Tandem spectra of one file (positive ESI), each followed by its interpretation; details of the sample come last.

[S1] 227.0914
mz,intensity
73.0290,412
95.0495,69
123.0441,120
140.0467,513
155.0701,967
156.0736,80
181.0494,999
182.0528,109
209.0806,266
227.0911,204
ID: C11H15O5+; most likely C11H14O5 as [M+H]+. No structure assigned. Class: Organooxygen compounds. Confidence 1.00. Retention 141 s.
Annotated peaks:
  m/z 73.0290 C3H5O2+
  m/z 95.0495 C6H7O+
  m/z 123.0441 C7H7O2+
  m/z 140.0467 C7H8O3+•
  m/z 155.0701 C8H11O3+ (loss of C3H4O2)
  m/z 181.0494 C9H9O4+ (loss of C2H6O)
  m/z 209.0806 C11H13O4+ (loss of H2O)
  m/z 227.0911 C11H15O5+ (precursor)
Chance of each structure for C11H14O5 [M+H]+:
  COc1cc(C(=O)CCO)cc(OC)c1O 0.44
  COc1cc(C(=O)CCO)cc(CO)c1O 0.03
  something else 0.53

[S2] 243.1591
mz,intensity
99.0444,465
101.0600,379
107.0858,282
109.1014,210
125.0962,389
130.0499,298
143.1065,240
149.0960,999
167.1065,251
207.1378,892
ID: C13H23O4+; most likely C13H22O4 as [M+H]+. No structure assigned. Confidence 0.91. Retention 142 s.
Annotated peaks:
  m/z 99.0444 C5H7O2+
  m/z 101.0600 C5H9O2+
  m/z 107.0858 C8H11+
  m/z 109.1014 C8H13+
  m/z 125.0962 C8H13O+
  m/z 143.1065 C8H15O2+
  m/z 149.0960 C10H13O+ (loss of C3H10O3)
  m/z 167.1065 C10H15O2+ (loss of C3H8O2)
  m/z 207.1378 C13H19O2+ (loss of 2 H2O)

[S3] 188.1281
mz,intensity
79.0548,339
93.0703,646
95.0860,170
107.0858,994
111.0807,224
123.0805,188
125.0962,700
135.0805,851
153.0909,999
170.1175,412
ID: Composition C9H18NO3+; not identified further. Confidence 1.00. Retention 143 s.
Annotated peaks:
  m/z 79.0548 C6H7+
  m/z 93.0703 C7H9+ (loss of C2H9NO3)
  m/z 95.0860 C7H11+ (loss of C2H7NO3)
  m/z 107.0858 C8H11+ (loss of CH7NO3)
  m/z 111.0807 C7H11O+ (loss of C2H7NO2)
  m/z 123.0805 C8H11O+ (loss of CH7NO2)
  m/z 125.0962 C8H13O+ (loss of CH5NO2)
  m/z 135.0805 C9H11O+ (loss of 2 H2O + NH3)
  m/z 153.0909 C9H13O2+ (loss of H2O + NH3)
  m/z 170.1175 C9H16NO2+ (loss of H2O)

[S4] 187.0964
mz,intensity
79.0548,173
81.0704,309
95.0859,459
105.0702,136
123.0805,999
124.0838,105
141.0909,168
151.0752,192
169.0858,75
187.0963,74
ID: Composition C9H15O4+; not identified further. Confidence 1.00. Retention 144 s.
Annotated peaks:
  m/z 79.0548 C6H7+
  m/z 81.0704 C6H9+
  m/z 95.0859 C7H11+ (loss of C2H4O4)
  m/z 105.0702 C8H9+ (loss of CH6O4)
  m/z 123.0805 C8H11O+ (loss of CH2O2 + H2O)
  m/z 141.0909 C8H13O2+ (loss of CH2O2)
  m/z 151.0752 C9H11O2+ (loss of 2 H2O)
  m/z 169.0858 C9H13O3+ (loss of H2O)
  m/z 187.0963 C9H15O4+ (precursor)

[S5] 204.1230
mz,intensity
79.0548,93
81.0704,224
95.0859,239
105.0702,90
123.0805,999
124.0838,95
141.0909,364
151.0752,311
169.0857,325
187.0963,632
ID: Composition C9H18NO4+; not identified further. Confidence 1.00. Retention 145 s.
Annotated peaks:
  m/z 79.0548 C6H7+
  m/z 81.0704 C6H9+
  m/z 95.0859 C7H11+
  m/z 105.0702 C8H9+ (loss of CH9NO4)
  m/z 123.0805 C8H11O+ (loss of CH7NO3)
  m/z 141.0909 C8H13O2+ (loss of CH5NO2)
  m/z 151.0752 C9H11O2+ (loss of 2 H2O + NH3)
  m/z 169.0857 C9H13O3+ (loss of H2O + NH3)
  m/z 187.0963 C9H15O4+ (loss of NH3)

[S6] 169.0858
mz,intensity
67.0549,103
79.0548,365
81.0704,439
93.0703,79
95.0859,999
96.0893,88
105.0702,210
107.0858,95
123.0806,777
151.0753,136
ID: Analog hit: Terrein | CCCC1CC(=O)C(=O)C1=O | [M+H]+ | delta +14.0157 | +CH2. Formula C9H12O3, [M+H]+. Reads as one more CH2 (methylated form or homolog). The scaffold is a hypothesis. Possibly an in-source product of S5. Retention 145 s.
Annotated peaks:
  m/z 67.0549 C5H7+
  m/z 79.0548 C6H7+ (loss of C3H6O3)
  m/z 81.0704 C6H9+ (loss of C3H4O3)
  m/z 93.0703 C7H9+ (loss of C2H4O3)
  m/z 95.0859 C7H11+ (loss of C2H2O3)
  m/z 105.0702 C8H9+ (loss of CH2O2 + H2O)
  m/z 107.0858 C8H11+ (loss of CH2O3)
  m/z 123.0806 C8H11O+ (loss of CH2O2)
  m/z 151.0753 C9H11O2+ (loss of H2O)

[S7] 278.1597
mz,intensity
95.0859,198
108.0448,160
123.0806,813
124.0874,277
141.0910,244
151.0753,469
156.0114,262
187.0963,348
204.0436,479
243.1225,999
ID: C12H24NO6+; most likely C12H20O6 as [M+NH4]+. No structure assigned. Confidence 0.91. Retention 146 s.
Annotated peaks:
  m/z 95.0859 C7H11+
  m/z 123.0806 C8H11O+
  m/z 141.0910 C8H13O2+
  m/z 151.0753 C9H11O2+
  m/z 187.0963 C9H15O4+ (loss of C3H9NO2)
  m/z 243.1225 C12H19O5+ (loss of H2O + NH3)

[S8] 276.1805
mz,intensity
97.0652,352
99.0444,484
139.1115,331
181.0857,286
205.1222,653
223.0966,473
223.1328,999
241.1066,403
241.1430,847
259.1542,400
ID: C13H26NO5+; most likely C13H22O5 as [M+NH4]+. No structure assigned. Confidence 0.96. Retention 147 s.
Annotated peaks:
  m/z 97.0652 C6H9O+
  m/z 99.0444 C5H7O2+
  m/z 139.1115 C9H15O+
  m/z 181.0857 C10H13O3+ (loss of C3H13NO2)
  m/z 205.1222 C13H17O2+ (loss of H9NO3)
  m/z 223.1328 C13H19O3+ (loss of 2 H2O + NH3)
  m/z 241.1430 C13H21O4+ (loss of H2O + NH3)
  m/z 259.1542 C13H23O5+ (loss of NH3)

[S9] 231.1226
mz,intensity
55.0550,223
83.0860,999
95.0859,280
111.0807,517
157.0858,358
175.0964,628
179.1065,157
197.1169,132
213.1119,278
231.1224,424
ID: C11H19O5+; most likely C11H18O5 as [M+H]+. No structure assigned. Confidence 0.87. Retention 149 s.
Annotated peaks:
  m/z 55.0550 C4H7+
  m/z 83.0860 C6H11+
  m/z 95.0859 C7H11+
  m/z 111.0807 C7H11O+
  m/z 157.0858 C8H13O3+ (loss of C3H6O2)
  m/z 175.0964 C8H15O4+ (loss of C3H4O)
  m/z 213.1119 C11H17O4+ (loss of H2O)
  m/z 231.1224 C11H19O5+ (precursor)
Chance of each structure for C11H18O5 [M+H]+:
  8-(oxiran-2-ylmethoxy)-8-oxooctanoic acid, O=C(O)CCCCCCC(=O)OCC1CO1 0.28
  something else 0.72

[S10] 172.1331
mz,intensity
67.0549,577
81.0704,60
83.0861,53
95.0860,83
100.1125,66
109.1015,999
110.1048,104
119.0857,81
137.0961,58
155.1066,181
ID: C9H18NO2+; most likely C9H14O2 as [M+NH4]+. No structure assigned. Confidence 0.95. Retention 151 s.
Annotated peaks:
  m/z 67.0549 C5H7+
  m/z 81.0704 C6H9+ (loss of C3H9NO2)
  m/z 83.0861 C6H11+ (loss of C3H7NO2)
  m/z 95.0860 C7H11+ (loss of C2H7NO2)
  m/z 109.1015 C8H13+ (loss of CH5NO2)
  m/z 119.0857 C9H11+ (loss of 2 H2O + NH3)
  m/z 137.0961 C9H13O+ (loss of H2O + NH3)
  m/z 155.1066 C9H15O2+ (loss of NH3)

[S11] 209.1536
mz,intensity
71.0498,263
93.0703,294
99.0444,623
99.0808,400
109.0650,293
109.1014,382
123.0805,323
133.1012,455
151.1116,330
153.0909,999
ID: Composition C13H21O2+; not identified further. Confidence 1.00. Retention 152 s.
Annotated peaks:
  m/z 71.0498 C4H7O+
  m/z 93.0703 C7H9+
  m/z 99.0444 C5H7O2+
  m/z 99.0808 C6H11O+
  m/z 109.0650 C7H9O+
  m/z 109.1014 C8H13+
  m/z 123.0805 C8H11O+ (loss of C5H10O)
  m/z 133.1012 C10H13+ (loss of C3H8O2)
  m/z 151.1116 C10H15O+ (loss of C3H6O)
  m/z 153.0909 C9H13O2+ (loss of C4H8)

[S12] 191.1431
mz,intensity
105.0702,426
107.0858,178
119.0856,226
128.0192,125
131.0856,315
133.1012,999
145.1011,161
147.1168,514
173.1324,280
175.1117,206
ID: Composition C13H19O+; not identified further. Confidence 1.00. Retention 153 s.
Annotated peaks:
  m/z 105.0702 C8H9+ (loss of C5H10O)
  m/z 107.0858 C8H11+ (loss of C5H8O)
  m/z 119.0856 C9H11+ (loss of C4H8O)
  m/z 131.0856 C10H11+ (loss of C3H8O)
  m/z 133.1012 C10H13+ (loss of C3H6O)
  m/z 145.1011 C11H13+ (loss of C2H6O)
  m/z 147.1168 C11H15+ (loss of C2H4O)
  m/z 173.1324 C13H17+ (loss of H2O)
  m/z 175.1117 C12H15O+ (loss of CH4)

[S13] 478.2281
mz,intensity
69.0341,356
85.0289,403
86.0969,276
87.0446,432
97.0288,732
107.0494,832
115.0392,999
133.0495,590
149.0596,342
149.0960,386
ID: Composition C21H36NO11+; not identified further. Class: Fatty Acyls. Confidence 1.00. Retention 153 s.
Annotated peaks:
  m/z 69.0341 C4H5O+
  m/z 85.0289 C4H5O2+
  m/z 87.0446 C4H7O2+
  m/z 97.0288 C5H5O2+
  m/z 107.0494 C7H7O+
  m/z 115.0392 C5H7O3+
  m/z 133.0495 C5H9O4+
  m/z 149.0596 C9H9O2+
  m/z 149.0960 C10H13O+

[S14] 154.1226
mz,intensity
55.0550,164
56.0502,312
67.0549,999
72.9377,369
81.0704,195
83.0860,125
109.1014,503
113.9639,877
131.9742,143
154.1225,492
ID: Composition C9H16NO+; not identified further. Confidence 0.99. Retention 154 s.
Annotated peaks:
  m/z 55.0550 C4H7+ (loss of C5H9NO)
  m/z 56.0502 C3H6N+ (loss of C6H10O)
  m/z 67.0549 C5H7+ (loss of C4H9NO)
  m/z 81.0704 C6H9+ (loss of C3H7NO)
  m/z 83.0860 C6H11+ (loss of C3H5NO)
  m/z 109.1014 C8H13+ (loss of CH3NO)
  m/z 154.1225 C9H16NO+ (precursor)

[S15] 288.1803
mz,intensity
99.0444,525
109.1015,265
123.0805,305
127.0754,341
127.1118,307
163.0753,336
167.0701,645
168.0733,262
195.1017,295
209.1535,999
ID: Composition C14H26NO5+; not identified further. Confidence 0.97. Retention 156 s.
Annotated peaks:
  m/z 99.0444 C5H7O2+
  m/z 109.1015 C8H13+
  m/z 123.0805 C8H11O+
  m/z 127.0754 C7H11O2+
  m/z 127.1118 C8H15O+
  m/z 195.1017 C11H15O3+ (loss of C3H11NO2)
  m/z 209.1535 C13H21O2+ (loss of CH5NO3)

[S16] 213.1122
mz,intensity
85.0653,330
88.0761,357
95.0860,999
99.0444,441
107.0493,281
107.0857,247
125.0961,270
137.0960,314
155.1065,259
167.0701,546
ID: C11H17O4+; most likely C11H16O4 as [M+H]+. No structure assigned. Confidence 0.95. Retention 158 s.
Annotated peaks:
  m/z 85.0653 C5H9O+
  m/z 95.0860 C7H11+
  m/z 99.0444 C5H7O2+
  m/z 107.0493 C7H7O+
  m/z 107.0857 C8H11+
  m/z 125.0961 C8H13O+ (loss of C3H4O3)
  m/z 137.0960 C9H13O+ (loss of C2H4O3)
  m/z 155.1065 C9H15O2+ (loss of C2H2O2)
  m/z 167.0701 C9H11O3+ (loss of C2H6O)

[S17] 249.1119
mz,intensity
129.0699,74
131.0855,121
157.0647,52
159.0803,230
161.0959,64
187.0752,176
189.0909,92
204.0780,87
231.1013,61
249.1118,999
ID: Composition C14H17O4+; not identified further. Confidence 1.00. Retention 159 s.
Annotated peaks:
  m/z 129.0699 C10H9+
  m/z 131.0855 C10H11+
  m/z 157.0647 C11H9O+ (loss of C3H8O3)
  m/z 159.0803 C11H11O+ (loss of C3H6O3)
  m/z 161.0959 C11H13O+ (loss of C3H4O3)
  m/z 187.0752 C12H11O2+ (loss of C2H6O2)
  m/z 189.0909 C12H13O2+ (loss of C2H4O2)
  m/z 204.0780 C12H12O3+•
  m/z 231.1013 C14H15O3+ (loss of H2O)
  m/z 249.1118 C14H17O4+ (precursor)

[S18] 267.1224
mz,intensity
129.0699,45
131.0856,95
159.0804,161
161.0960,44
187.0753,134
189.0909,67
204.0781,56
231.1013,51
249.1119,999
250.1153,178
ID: C14H19O5+; most likely C14H18O5 as [M+H]+. No structure assigned. Confidence 0.95. Retention 159 s.
Annotated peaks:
  m/z 129.0699 C10H9+
  m/z 131.0856 C10H11+
  m/z 159.0804 C11H11O+
  m/z 161.0960 C11H13O+
  m/z 187.0753 C12H11O2+ (loss of C2H8O3)
  m/z 189.0909 C12H13O2+ (loss of C2H6O3)
  m/z 231.1013 C14H15O3+ (loss of 2 H2O)
  m/z 249.1119 C14H17O4+ (loss of H2O)

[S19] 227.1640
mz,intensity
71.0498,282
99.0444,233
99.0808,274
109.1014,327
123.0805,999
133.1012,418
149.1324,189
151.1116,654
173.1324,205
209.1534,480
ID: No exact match. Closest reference: 7-methylidene-10-oxo-4-propan-2-ylundec-5-enoic acid, C=C(C=CC(CCC(=O)O)C(C)C)CCC(C)=O ([M+H]+ 253.1798), shifted by -26.0157 (-C2H2). Ion C13H23O3+, neutral C13H22O3. The scaffold is a hypothesis. Retention 161 s.
Annotated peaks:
  m/z 71.0498 C4H7O+
  m/z 99.0444 C5H7O2+
  m/z 109.1014 C8H13+
  m/z 123.0805 C8H11O+
  m/z 133.1012 C10H13+ (loss of C3H10O3)
  m/z 149.1324 C11H17+ (loss of C2H6O3)
  m/z 151.1116 C10H15O+ (loss of C3H8O2)
  m/z 173.1324 C13H17+ (loss of 3 H2O)
  m/z 209.1534 C13H21O2+ (loss of H2O)

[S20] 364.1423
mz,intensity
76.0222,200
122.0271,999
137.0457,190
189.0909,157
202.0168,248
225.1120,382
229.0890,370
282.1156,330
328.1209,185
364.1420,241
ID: C15H26NO7S+; most likely C15H25NO7S as [M+H]+. No structure assigned. Class: Carboxylic acids and derivatives. Confidence 0.97. Retention 162 s.
Annotated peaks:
  m/z 76.0222 C2H6NS+
  m/z 122.0271 C3H8NO2S+
  m/z 189.0909 C12H13O2+
  m/z 202.0168 C7H8NO4S+
  m/z 225.1120 C12H17O4+
  m/z 229.0890 C11H17O3S+
  m/z 282.1156 C14H20NO3S+ (loss of CH6O4)
  m/z 328.1209 C15H22NO5S+ (loss of 2 H2O)
  m/z 364.1420 C15H26NO7S+ (precursor)

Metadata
Species: Homo sapiens
Mass spectrometer: Q Exactive
Study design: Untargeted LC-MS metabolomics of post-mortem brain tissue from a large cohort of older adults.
Material: brain tissue
Study: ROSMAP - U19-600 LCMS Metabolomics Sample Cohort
Keywords: brain
MassIVE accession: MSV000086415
